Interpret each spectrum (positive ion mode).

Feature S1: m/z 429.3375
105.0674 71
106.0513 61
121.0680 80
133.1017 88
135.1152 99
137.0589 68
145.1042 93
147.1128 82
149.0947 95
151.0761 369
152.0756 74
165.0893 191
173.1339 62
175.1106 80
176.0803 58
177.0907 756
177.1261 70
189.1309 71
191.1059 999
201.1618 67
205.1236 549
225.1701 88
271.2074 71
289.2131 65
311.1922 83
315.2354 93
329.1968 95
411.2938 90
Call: The ion is C28H45O3+. Confidence 0.98. RT 438 s.
Peak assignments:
- 133.1017: C10H13+
- 137.0589: C8H9O2+
- 151.0761: C9H11O2+
- 177.0907: C11H13O2+
- 191.1059: C12H15O2+

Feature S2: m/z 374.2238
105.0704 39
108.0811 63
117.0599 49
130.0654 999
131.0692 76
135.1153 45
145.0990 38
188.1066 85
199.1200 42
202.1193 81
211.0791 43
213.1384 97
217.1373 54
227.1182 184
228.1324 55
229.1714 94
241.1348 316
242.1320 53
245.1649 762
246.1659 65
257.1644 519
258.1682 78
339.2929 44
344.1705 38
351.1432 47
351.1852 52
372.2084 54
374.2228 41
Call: Likely formula C24H27N3O ([M+H]+, ion C24H28N3O+). Likely class: Indoles and derivatives. Confidence 0.93. RT 460 s.
Peak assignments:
- 108.0811: C7H10N+
- 130.0654: C9H8N+
- 188.1066: C12H14NO+ (loss of C12H14N2)
- 213.1384: C14H17N2+ (loss of C10H11NO)
- 227.1182: C14H15N2O+ (loss of C10H13N)
- 245.1649: C15H21N2O+ (loss of C9H7N)
- 257.1644: C16H21N2O+ (loss of C8H7N)
- 374.2228: C24H28N3O+ precursor

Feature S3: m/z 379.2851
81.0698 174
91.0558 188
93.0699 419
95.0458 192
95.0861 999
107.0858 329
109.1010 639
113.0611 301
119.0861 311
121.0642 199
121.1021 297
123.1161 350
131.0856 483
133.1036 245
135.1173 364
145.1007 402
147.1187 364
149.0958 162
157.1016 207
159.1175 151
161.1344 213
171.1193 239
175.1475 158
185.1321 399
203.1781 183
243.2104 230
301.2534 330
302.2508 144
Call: The ion is C23H39O4+. Confidence 1.00. RT 446 s.
Peak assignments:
- 81.0698: C6H9+
- 93.0699: C7H9+
- 95.0861: C7H11+
- 107.0858: C8H11+
- 109.1010: C8H13+
- 119.0861: C9H11+
- 121.0642: C8H9O+
- 121.1021: C9H13+
- 123.1161: C9H15+
- 131.0856: C10H11+
- 135.1173: C10H15+
- 145.1007: C11H13+
- 149.0958: C10H13O+
- 157.1016: C12H13+
- 159.1175: C12H15+
- 175.1475: C13H19+
- 185.1321: C14H17+ (loss of C9H22O4)
- 243.2104: C18H27+ (loss of C5H12O4)
- 301.2534: C21H33O+ (loss of C2H6O3)

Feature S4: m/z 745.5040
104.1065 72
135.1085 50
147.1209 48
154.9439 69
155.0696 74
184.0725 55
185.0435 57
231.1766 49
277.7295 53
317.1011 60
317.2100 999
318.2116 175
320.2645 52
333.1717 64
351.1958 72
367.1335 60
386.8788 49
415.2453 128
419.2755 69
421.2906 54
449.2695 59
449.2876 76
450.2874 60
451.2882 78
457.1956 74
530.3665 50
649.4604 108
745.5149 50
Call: No confident match or formula. RT 453 s.

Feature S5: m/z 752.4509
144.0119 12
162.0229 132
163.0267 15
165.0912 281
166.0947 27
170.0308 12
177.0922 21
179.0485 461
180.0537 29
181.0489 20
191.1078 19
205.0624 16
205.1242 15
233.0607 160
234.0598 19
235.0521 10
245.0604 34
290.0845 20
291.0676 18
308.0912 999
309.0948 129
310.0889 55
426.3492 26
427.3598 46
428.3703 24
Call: Likely formula C39H65N3O9S ([M+H]+, ion C39H66N3O9S+). Confidence 0.95. RT 438 s.
Peak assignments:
- 162.0229: C5H8NO3S+
- 165.0912: C10H13O2+
- 233.0607: C16H9O2+
- 427.3598: C26H51O2S+

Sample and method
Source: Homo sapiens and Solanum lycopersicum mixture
Acquired on: maXis
Extract: 70/30 methanol/water, SPE Oasis HLB
Serum percent: 0
Material: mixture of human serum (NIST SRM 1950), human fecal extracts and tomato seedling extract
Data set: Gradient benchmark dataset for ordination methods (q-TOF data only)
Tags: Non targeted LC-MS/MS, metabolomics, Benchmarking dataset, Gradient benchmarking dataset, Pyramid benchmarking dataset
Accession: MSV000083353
